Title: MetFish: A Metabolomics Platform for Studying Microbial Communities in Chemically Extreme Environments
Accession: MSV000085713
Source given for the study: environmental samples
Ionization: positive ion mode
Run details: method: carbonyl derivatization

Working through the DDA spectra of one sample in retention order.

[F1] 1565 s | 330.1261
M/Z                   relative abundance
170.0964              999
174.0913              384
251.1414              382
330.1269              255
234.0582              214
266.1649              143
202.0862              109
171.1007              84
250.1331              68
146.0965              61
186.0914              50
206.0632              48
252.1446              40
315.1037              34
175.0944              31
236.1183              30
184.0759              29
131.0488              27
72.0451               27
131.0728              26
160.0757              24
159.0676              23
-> C17H20N3O2S+; most likely C17H19N3O2S as [M+H]+. No structure assigned. Likely class: Naphthalenes. Estimated probability 0.99.
Fragment ions: m/z 330.1269 C17H20N3O2S+ precursor; m/z 266.1649 C17H20N3+ (O2S lost); m/z 250.1331 C16H16N3+ (CH4O2S lost); m/z 234.0582 C12H12NO2S+ (C5H8N2 lost); m/z 206.0632 C11H12NOS+; m/z 202.0862 C12H12NO2+; m/z 186.0914 C12H12NO+; m/z 170.0964 C12H12N+; m/z 146.0965 C10H12N+
Ranked candidates for C17H19N3O2S [M+H]+: Cc1cc(C)n(S(=O)(=O)c2cccc3c(N(C)C)cccc23)n1 (in silico) (0.15); other (0.85)

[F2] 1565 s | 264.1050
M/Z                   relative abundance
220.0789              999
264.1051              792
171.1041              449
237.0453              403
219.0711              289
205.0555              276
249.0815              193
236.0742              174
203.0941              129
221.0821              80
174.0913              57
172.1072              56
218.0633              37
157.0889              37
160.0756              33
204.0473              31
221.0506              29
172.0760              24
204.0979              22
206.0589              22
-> C14H18NO2S+; most likely C14H17NO2S as [M+H]+. No structure assigned. Likely class: Naphthalenes. Estimated probability 0.92.
Fragment ions: m/z 264.1051 C14H18NO2S+ precursor; m/z 236.0742 C12H14NO2S+ (C2H4 lost); m/z 220.0789 C12H14NOS+ (C2H4O lost)
Ranked candidates for C14H17NO2S [M+H]+: ethyl (R)-5-(dimethylamino)naphthalene-1-sulfinate, CCOS(=O)c1cccc2c(N(C)C)cccc12 (0.15); other (0.85)

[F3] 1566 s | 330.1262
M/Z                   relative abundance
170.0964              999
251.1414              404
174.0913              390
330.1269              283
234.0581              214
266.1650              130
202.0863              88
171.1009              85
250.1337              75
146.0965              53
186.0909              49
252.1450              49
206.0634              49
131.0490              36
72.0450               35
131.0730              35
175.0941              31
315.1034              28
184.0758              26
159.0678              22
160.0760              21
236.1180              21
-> C17H20N3O2S+; most likely C17H19N3O2S as [M+H]+. No structure assigned. Likely class: Naphthalenes. Estimated probability 0.99.
Fragment ions: m/z 330.1269 C17H20N3O2S+ precursor; m/z 266.1650 C17H20N3+ (O2S lost); m/z 250.1337 C16H16N3+ (CH4O2S lost); m/z 234.0581 C12H12NO2S+ (C5H8N2 lost); m/z 206.0634 C11H12NOS+; m/z 202.0863 C12H12NO2+; m/z 186.0909 C12H12NO+; m/z 170.0964 C12H12N+; m/z 146.0965 C10H12N+
Ranked candidates for C17H19N3O2S [M+H]+: Cc1cc(C)n(S(=O)(=O)c2cccc3c(N(C)C)cccc23)n1 (in silico) (0.15); other (0.85)

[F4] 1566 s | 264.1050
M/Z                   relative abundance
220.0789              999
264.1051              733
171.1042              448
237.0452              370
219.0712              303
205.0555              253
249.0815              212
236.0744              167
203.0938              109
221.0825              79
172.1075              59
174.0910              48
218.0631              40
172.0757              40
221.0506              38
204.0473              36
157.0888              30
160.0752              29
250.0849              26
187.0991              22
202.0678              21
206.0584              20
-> C14H18NO2S+; most likely C14H17NO2S as [M+H]+. No structure assigned. Likely class: Naphthalenes. Estimated probability 0.92.
Fragment ions: m/z 264.1051 C14H18NO2S+ precursor; m/z 236.0744 C12H14NO2S+ (C2H4 lost); m/z 220.0789 C12H14NOS+ (C2H4O lost)
Ranked candidates for C14H17NO2S [M+H]+: ethyl (R)-5-(dimethylamino)naphthalene-1-sulfinate, CCOS(=O)c1cccc2c(N(C)C)cccc12 (0.15); other (0.85)

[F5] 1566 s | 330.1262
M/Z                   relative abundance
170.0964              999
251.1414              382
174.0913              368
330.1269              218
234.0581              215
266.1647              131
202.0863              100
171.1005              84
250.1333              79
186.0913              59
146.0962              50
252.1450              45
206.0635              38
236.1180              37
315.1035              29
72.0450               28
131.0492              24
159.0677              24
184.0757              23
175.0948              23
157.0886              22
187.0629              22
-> C17H20N3O2S+; most likely C17H19N3O2S as [M+H]+. No structure assigned. Likely class: Naphthalenes. Estimated probability 0.99.
Fragment ions: m/z 330.1269 C17H20N3O2S+ precursor; m/z 266.1647 C17H20N3+ (O2S lost); m/z 250.1333 C16H16N3+ (CH4O2S lost); m/z 234.0581 C12H12NO2S+ (C5H8N2 lost); m/z 202.0863 C12H12NO2+; m/z 186.0913 C12H12NO+; m/z 170.0964 C12H12N+; m/z 146.0962 C10H12N+
Ranked candidates for C17H19N3O2S [M+H]+: Cc1cc(C)n(S(=O)(=O)c2cccc3c(N(C)C)cccc23)n1 (in silico) (0.15); other (0.85)

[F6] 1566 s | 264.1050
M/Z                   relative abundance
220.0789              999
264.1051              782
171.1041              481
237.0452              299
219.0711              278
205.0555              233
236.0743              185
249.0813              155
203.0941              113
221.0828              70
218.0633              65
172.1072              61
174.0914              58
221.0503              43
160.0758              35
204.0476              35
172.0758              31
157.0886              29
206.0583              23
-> C14H18NO2S+; most likely C14H17NO2S as [M+H]+. No structure assigned. Likely class: Naphthalenes. Estimated probability 0.92.
Fragment ions: m/z 264.1051 C14H18NO2S+ precursor; m/z 236.0743 C12H14NO2S+ (C2H4 lost); m/z 220.0789 C12H14NOS+ (C2H4O lost); m/z 218.0633 C12H12NOS+ (C2H6O lost)
Ranked candidates for C14H17NO2S [M+H]+: ethyl (R)-5-(dimethylamino)naphthalene-1-sulfinate, CCOS(=O)c1cccc2c(N(C)C)cccc12 (0.15); other (0.85)

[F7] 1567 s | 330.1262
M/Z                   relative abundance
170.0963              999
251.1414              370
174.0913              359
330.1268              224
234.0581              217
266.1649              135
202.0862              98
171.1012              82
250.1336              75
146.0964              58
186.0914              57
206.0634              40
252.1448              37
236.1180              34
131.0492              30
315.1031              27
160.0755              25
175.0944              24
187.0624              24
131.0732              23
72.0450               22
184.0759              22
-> C17H20N3O2S+; most likely C17H19N3O2S as [M+H]+. No structure assigned. Likely class: Naphthalenes. Estimated probability 0.99.
Fragment ions: m/z 330.1268 C17H20N3O2S+ precursor; m/z 266.1649 C17H20N3+ (O2S lost); m/z 250.1336 C16H16N3+ (CH4O2S lost); m/z 234.0581 C12H12NO2S+ (C5H8N2 lost); m/z 206.0634 C11H12NOS+; m/z 202.0862 C12H12NO2+; m/z 186.0914 C12H12NO+; m/z 170.0963 C12H12N+; m/z 146.0964 C10H12N+
Ranked candidates for C17H19N3O2S [M+H]+: Cc1cc(C)n(S(=O)(=O)c2cccc3c(N(C)C)cccc23)n1 (in silico) (0.15); other (0.85)

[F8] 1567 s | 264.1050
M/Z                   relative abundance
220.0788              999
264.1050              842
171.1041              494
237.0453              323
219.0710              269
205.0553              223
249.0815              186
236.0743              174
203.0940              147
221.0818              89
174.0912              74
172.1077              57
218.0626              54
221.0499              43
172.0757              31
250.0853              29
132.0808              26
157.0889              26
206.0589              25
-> C14H18NO2S+; most likely C14H17NO2S as [M+H]+. No structure assigned. Likely class: Naphthalenes. Estimated probability 0.92.
Fragment ions: m/z 264.1050 C14H18NO2S+ precursor; m/z 236.0743 C12H14NO2S+ (C2H4 lost); m/z 220.0788 C12H14NOS+ (C2H4O lost); m/z 218.0626 C12H12NOS+ (C2H6O lost)
Ranked candidates for C14H17NO2S [M+H]+: ethyl (R)-5-(dimethylamino)naphthalene-1-sulfinate, CCOS(=O)c1cccc2c(N(C)C)cccc12 (0.15); other (0.85)

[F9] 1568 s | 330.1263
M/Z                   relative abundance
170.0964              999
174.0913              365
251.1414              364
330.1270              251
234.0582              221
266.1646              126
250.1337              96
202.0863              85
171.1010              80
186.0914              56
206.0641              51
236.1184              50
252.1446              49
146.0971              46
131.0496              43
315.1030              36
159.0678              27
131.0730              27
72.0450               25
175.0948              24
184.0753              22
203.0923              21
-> C17H20N3O2S+; most likely C17H19N3O2S as [M+H]+. No structure assigned. Likely class: Naphthalenes. Estimated probability 0.99.
Fragment ions: m/z 330.1270 C17H20N3O2S+ precursor; m/z 266.1646 C17H20N3+ (O2S lost); m/z 250.1337 C16H16N3+ (CH4O2S lost); m/z 236.1184 C15H14N3+ (C2H6O2S lost); m/z 234.0582 C12H12NO2S+ (C5H8N2 lost); m/z 206.0641 C11H12NOS+; m/z 202.0863 C12H12NO2+; m/z 186.0914 C12H12NO+; m/z 170.0964 C12H12N+; m/z 146.0971 C10H12N+; m/z 131.0496 C9H7O+
Ranked candidates for C17H19N3O2S [M+H]+: Cc1cc(C)n(S(=O)(=O)c2cccc3c(N(C)C)cccc23)n1 (in silico) (0.15); other (0.85)

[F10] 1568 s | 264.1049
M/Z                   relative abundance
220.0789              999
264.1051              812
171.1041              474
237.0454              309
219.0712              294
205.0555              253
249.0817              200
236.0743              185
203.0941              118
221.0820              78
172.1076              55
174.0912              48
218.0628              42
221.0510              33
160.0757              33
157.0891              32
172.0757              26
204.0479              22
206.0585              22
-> C14H18NO2S+; most likely C14H17NO2S as [M+H]+. No structure assigned. Likely class: Naphthalenes. Estimated probability 0.92.
Fragment ions: m/z 264.1051 C14H18NO2S+ precursor; m/z 236.0743 C12H14NO2S+ (C2H4 lost); m/z 220.0789 C12H14NOS+ (C2H4O lost); m/z 218.0628 C12H12NOS+ (C2H6O lost)
Ranked candidates for C14H17NO2S [M+H]+: ethyl (R)-5-(dimethylamino)naphthalene-1-sulfinate, CCOS(=O)c1cccc2c(N(C)C)cccc12 (0.15); other (0.85)

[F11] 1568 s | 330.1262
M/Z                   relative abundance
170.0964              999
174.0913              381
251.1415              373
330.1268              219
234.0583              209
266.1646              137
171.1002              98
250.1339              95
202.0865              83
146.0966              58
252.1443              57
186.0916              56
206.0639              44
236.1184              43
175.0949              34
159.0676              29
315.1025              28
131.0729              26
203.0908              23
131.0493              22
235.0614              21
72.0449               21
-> C17H20N3O2S+; most likely C17H19N3O2S as [M+H]+. No structure assigned. Likely class: Naphthalenes. Estimated probability 0.99.
Fragment ions: m/z 330.1268 C17H20N3O2S+ precursor; m/z 266.1646 C17H20N3+ (O2S lost); m/z 250.1339 C16H16N3+ (CH4O2S lost); m/z 236.1184 C15H14N3+ (C2H6O2S lost); m/z 234.0583 C12H12NO2S+ (C5H8N2 lost); m/z 206.0639 C11H12NOS+; m/z 202.0865 C12H12NO2+; m/z 186.0916 C12H12NO+; m/z 170.0964 C12H12N+; m/z 146.0966 C10H12N+
Ranked candidates for C17H19N3O2S [M+H]+: Cc1cc(C)n(S(=O)(=O)c2cccc3c(N(C)C)cccc23)n1 (in silico) (0.15); other (0.85)

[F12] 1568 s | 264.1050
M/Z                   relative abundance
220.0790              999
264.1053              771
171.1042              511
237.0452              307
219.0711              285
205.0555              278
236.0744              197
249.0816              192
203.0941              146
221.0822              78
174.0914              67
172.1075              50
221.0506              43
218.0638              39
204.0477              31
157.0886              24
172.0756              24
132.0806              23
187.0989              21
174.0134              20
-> C14H18NO2S+; most likely C14H17NO2S as [M+H]+. No structure assigned. Likely class: Naphthalenes. Estimated probability 0.92.
Fragment ions: m/z 264.1053 C14H18NO2S+ precursor; m/z 236.0744 C12H14NO2S+ (C2H4 lost); m/z 220.0790 C12H14NOS+ (C2H4O lost)
Ranked candidates for C14H17NO2S [M+H]+: ethyl (R)-5-(dimethylamino)naphthalene-1-sulfinate, CCOS(=O)c1cccc2c(N(C)C)cccc12 (0.15); other (0.85)

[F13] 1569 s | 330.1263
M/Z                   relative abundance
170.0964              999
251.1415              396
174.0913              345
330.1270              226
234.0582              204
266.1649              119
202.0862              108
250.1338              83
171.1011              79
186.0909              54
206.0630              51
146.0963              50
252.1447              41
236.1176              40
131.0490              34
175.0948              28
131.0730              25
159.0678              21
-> C17H20N3O2S+; most likely C17H19N3O2S as [M+H]+. No structure assigned. Likely class: Naphthalenes. Estimated probability 0.99.
Fragment ions: m/z 330.1270 C17H20N3O2S+ precursor; m/z 266.1649 C17H20N3+ (O2S lost); m/z 250.1338 C16H16N3+ (CH4O2S lost); m/z 236.1176 C15H14N3+ (C2H6O2S lost); m/z 234.0582 C12H12NO2S+ (C5H8N2 lost); m/z 202.0862 C12H12NO2+; m/z 186.0909 C12H12NO+; m/z 170.0964 C12H12N+; m/z 146.0963 C10H12N+
Ranked candidates for C17H19N3O2S [M+H]+: Cc1cc(C)n(S(=O)(=O)c2cccc3c(N(C)C)cccc23)n1 (in silico) (0.15); other (0.85)

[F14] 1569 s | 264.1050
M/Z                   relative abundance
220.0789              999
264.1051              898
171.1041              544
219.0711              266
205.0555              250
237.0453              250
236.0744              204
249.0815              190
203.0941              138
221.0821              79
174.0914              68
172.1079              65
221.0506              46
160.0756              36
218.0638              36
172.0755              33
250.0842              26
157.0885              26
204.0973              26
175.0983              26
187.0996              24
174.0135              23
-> C14H18NO2S+; most likely C14H17NO2S as [M+H]+. No structure assigned. Likely class: Naphthalenes. Estimated probability 0.91.
Fragment ions: m/z 264.1051 C14H18NO2S+ precursor; m/z 236.0744 C12H14NO2S+ (C2H4 lost); m/z 220.0789 C12H14NOS+ (C2H4O lost)
Ranked candidates for C14H17NO2S [M+H]+: ethyl (R)-5-(dimethylamino)naphthalene-1-sulfinate, CCOS(=O)c1cccc2c(N(C)C)cccc12 (0.15); other (0.85)

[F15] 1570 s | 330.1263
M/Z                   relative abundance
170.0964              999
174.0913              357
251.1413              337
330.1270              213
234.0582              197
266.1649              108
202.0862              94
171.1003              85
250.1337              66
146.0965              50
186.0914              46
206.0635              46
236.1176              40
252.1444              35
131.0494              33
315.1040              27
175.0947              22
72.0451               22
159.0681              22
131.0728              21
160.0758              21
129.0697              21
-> C17H20N3O2S+; most likely C17H19N3O2S as [M+H]+. No structure assigned. Likely class: Naphthalenes. Estimated probability 0.99.
Fragment ions: m/z 330.1270 C17H20N3O2S+ precursor; m/z 266.1649 C17H20N3+ (O2S lost); m/z 250.1337 C16H16N3+ (CH4O2S lost); m/z 236.1176 C15H14N3+ (C2H6O2S lost); m/z 234.0582 C12H12NO2S+ (C5H8N2 lost); m/z 206.0635 C11H12NOS+; m/z 202.0862 C12H12NO2+; m/z 186.0914 C12H12NO+; m/z 170.0964 C12H12N+; m/z 146.0965 C10H12N+
Ranked candidates for C17H19N3O2S [M+H]+: Cc1cc(C)n(S(=O)(=O)c2cccc3c(N(C)C)cccc23)n1 (in silico) (0.15); other (0.85)

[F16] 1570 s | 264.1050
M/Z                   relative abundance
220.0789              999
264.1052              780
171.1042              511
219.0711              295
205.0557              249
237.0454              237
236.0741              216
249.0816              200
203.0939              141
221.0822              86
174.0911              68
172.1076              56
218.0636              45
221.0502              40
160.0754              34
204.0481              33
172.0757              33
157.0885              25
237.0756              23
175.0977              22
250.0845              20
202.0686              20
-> C14H18NO2S+; most likely C14H17NO2S as [M+H]+. No structure assigned. Likely class: Naphthalenes. Estimated probability 0.91.
Fragment ions: m/z 264.1052 C14H18NO2S+ precursor; m/z 236.0741 C12H14NO2S+ (C2H4 lost); m/z 220.0789 C12H14NOS+ (C2H4O lost); m/z 218.0636 C12H12NOS+ (C2H6O lost)
Ranked candidates for C14H17NO2S [M+H]+: ethyl (R)-5-(dimethylamino)naphthalene-1-sulfinate, CCOS(=O)c1cccc2c(N(C)C)cccc12 (0.15); other (0.85)

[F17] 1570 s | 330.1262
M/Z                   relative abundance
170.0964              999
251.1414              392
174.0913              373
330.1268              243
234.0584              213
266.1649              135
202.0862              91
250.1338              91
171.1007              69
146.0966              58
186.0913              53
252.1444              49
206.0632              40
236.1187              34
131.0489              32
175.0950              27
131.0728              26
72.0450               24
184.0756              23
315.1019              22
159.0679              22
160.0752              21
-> C17H20N3O2S+; most likely C17H19N3O2S as [M+H]+. No structure assigned. Likely class: Naphthalenes. Estimated probability 0.99.
Fragment ions: m/z 330.1268 C17H20N3O2S+ precursor; m/z 266.1649 C17H20N3+ (O2S lost); m/z 250.1338 C16H16N3+ (CH4O2S lost); m/z 234.0584 C12H12NO2S+ (C5H8N2 lost); m/z 202.0862 C12H12NO2+; m/z 186.0913 C12H12NO+; m/z 170.0964 C12H12N+; m/z 146.0966 C10H12N+
Ranked candidates for C17H19N3O2S [M+H]+: Cc1cc(C)n(S(=O)(=O)c2cccc3c(N(C)C)cccc23)n1 (in silico) (0.15); other (0.85)

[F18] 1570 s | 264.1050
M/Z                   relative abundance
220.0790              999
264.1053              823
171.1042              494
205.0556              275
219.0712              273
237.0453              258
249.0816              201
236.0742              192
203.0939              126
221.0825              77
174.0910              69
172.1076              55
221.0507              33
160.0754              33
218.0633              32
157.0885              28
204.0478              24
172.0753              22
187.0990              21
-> C14H18NO2S+; most likely C14H17NO2S as [M+H]+. No structure assigned. Likely class: Naphthalenes. Estimated probability 0.92.
Fragment ions: m/z 264.1053 C14H18NO2S+ precursor; m/z 236.0742 C12H14NO2S+ (C2H4 lost); m/z 220.0790 C12H14NOS+ (C2H4O lost)
Ranked candidates for C14H17NO2S [M+H]+: ethyl (R)-5-(dimethylamino)naphthalene-1-sulfinate, CCOS(=O)c1cccc2c(N(C)C)cccc12 (0.15); other (0.85)

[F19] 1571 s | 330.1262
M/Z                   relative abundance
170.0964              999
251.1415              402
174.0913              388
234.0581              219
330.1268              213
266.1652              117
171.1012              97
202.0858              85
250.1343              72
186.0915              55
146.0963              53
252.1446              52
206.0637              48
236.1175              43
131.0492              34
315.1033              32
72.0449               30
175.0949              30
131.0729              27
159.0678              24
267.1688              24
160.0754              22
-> C17H20N3O2S+; most likely C17H19N3O2S as [M+H]+. No structure assigned. Likely class: Naphthalenes. Estimated probability 0.99.
Fragment ions: m/z 330.1268 C17H20N3O2S+ precursor; m/z 266.1652 C17H20N3+ (O2S lost); m/z 250.1343 C16H16N3+ (CH4O2S lost); m/z 236.1175 C15H14N3+ (C2H6O2S lost); m/z 234.0581 C12H12NO2S+ (C5H8N2 lost); m/z 206.0637 C11H12NOS+; m/z 202.0858 C12H12NO2+; m/z 186.0915 C12H12NO+; m/z 170.0964 C12H12N+; m/z 146.0963 C10H12N+
Ranked candidates for C17H19N3O2S [M+H]+: Cc1cc(C)n(S(=O)(=O)c2cccc3c(N(C)C)cccc23)n1 (in silico) (0.15); other (0.85)

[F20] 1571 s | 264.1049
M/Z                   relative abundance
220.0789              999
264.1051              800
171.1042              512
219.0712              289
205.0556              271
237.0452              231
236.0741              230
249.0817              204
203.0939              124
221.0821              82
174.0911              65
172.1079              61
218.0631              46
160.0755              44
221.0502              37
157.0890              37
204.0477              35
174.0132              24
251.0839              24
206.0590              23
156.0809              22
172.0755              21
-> C14H18NO2S+; most likely C14H17NO2S as [M+H]+. No structure assigned. Likely class: Naphthalenes. Estimated probability 0.91.
Fragment ions: m/z 264.1051 C14H18NO2S+ precursor; m/z 236.0741 C12H14NO2S+ (C2H4 lost); m/z 220.0789 C12H14NOS+ (C2H4O lost); m/z 218.0631 C12H12NOS+ (C2H6O lost); m/z 160.0755 C10H10NO+
Ranked candidates for C14H17NO2S [M+H]+: ethyl (R)-5-(dimethylamino)naphthalene-1-sulfinate, CCOS(=O)c1cccc2c(N(C)C)cccc12 (0.15); other (0.85)

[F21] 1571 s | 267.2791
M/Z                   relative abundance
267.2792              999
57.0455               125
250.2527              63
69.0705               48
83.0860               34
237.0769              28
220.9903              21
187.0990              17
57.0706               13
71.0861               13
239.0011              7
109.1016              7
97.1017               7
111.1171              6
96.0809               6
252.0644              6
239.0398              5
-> C17H35N2+; most likely C17H34N2 as [M+H]+. No structure assigned. Estimated probability 0.81.
Fragment ions: m/z 267.2792 C17H35N2+ precursor; m/z 250.2527 C17H32N+ (NH3 lost); m/z 111.1171 C8H15+; m/z 109.1016 C8H13+; m/z 97.1017 C7H13+; m/z 96.0809 C6H10N+; m/z 83.0860 C6H11+; m/z 71.0861 C5H11+; m/z 69.0705 C5H9+; m/z 57.0706 C4H9+; m/z 57.0455 C2H5N2+

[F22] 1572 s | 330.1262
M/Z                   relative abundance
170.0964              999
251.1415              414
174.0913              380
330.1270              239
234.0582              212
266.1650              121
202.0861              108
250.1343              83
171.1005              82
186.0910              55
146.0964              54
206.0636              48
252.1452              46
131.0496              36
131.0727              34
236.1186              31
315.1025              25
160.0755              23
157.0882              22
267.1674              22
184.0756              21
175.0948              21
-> C17H20N3O2S+; most likely C17H19N3O2S as [M+H]+. No structure assigned. Likely class: Naphthalenes. Estimated probability 0.99.
Fragment ions: m/z 330.1270 C17H20N3O2S+ precursor; m/z 266.1650 C17H20N3+ (O2S lost); m/z 250.1343 C16H16N3+ (CH4O2S lost); m/z 234.0582 C12H12NO2S+ (C5H8N2 lost); m/z 206.0636 C11H12NOS+; m/z 202.0861 C12H12NO2+; m/z 186.0910 C12H12NO+; m/z 170.0964 C12H12N+; m/z 146.0964 C10H12N+
Ranked candidates for C17H19N3O2S [M+H]+: Cc1cc(C)n(S(=O)(=O)c2cccc3c(N(C)C)cccc23)n1 (in silico) (0.15); other (0.85)

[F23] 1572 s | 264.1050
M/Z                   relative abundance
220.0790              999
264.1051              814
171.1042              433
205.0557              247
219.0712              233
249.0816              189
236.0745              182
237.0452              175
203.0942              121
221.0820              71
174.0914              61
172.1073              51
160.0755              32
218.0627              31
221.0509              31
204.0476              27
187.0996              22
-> C14H18NO2S+; most likely C14H17NO2S as [M+H]+. No structure assigned. Likely class: Naphthalenes. Estimated probability 0.91.
Fragment ions: m/z 264.1051 C14H18NO2S+ precursor; m/z 236.0745 C12H14NO2S+ (C2H4 lost); m/z 220.0790 C12H14NOS+ (C2H4O lost)
Ranked candidates for C14H17NO2S [M+H]+: ethyl (R)-5-(dimethylamino)naphthalene-1-sulfinate, CCOS(=O)c1cccc2c(N(C)C)cccc12 (0.15); other (0.85)

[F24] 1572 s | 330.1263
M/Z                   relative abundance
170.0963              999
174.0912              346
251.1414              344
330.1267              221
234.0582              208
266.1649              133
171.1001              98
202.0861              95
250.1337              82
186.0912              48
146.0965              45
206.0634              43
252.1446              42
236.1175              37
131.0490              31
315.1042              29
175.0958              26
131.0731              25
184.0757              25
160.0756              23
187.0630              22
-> C17H20N3O2S+; most likely C17H19N3O2S as [M+H]+. No structure assigned. Likely class: Naphthalenes. Estimated probability 0.99.
Fragment ions: m/z 330.1267 C17H20N3O2S+ precursor; m/z 266.1649 C17H20N3+ (O2S lost); m/z 250.1337 C16H16N3+ (CH4O2S lost); m/z 234.0582 C12H12NO2S+ (C5H8N2 lost); m/z 206.0634 C11H12NOS+; m/z 202.0861 C12H12NO2+; m/z 186.0912 C12H12NO+; m/z 170.0963 C12H12N+; m/z 146.0965 C10H12N+
Ranked candidates for C17H19N3O2S [M+H]+: Cc1cc(C)n(S(=O)(=O)c2cccc3c(N(C)C)cccc23)n1 (in silico) (0.15); other (0.85)

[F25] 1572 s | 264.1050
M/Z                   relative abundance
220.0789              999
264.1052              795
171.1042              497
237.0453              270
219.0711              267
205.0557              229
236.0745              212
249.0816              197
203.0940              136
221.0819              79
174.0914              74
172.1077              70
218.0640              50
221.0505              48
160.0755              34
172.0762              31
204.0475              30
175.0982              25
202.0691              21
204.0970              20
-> C14H18NO2S+; most likely C14H17NO2S as [M+H]+. No structure assigned. Likely class: Naphthalenes. Estimated probability 0.91.
Fragment ions: m/z 264.1052 C14H18NO2S+ precursor; m/z 236.0745 C12H14NO2S+ (C2H4 lost); m/z 220.0789 C12H14NOS+ (C2H4O lost); m/z 218.0640 C12H12NOS+ (C2H6O lost)
Ranked candidates for C14H17NO2S [M+H]+: ethyl (R)-5-(dimethylamino)naphthalene-1-sulfinate, CCOS(=O)c1cccc2c(N(C)C)cccc12 (0.15); other (0.85)
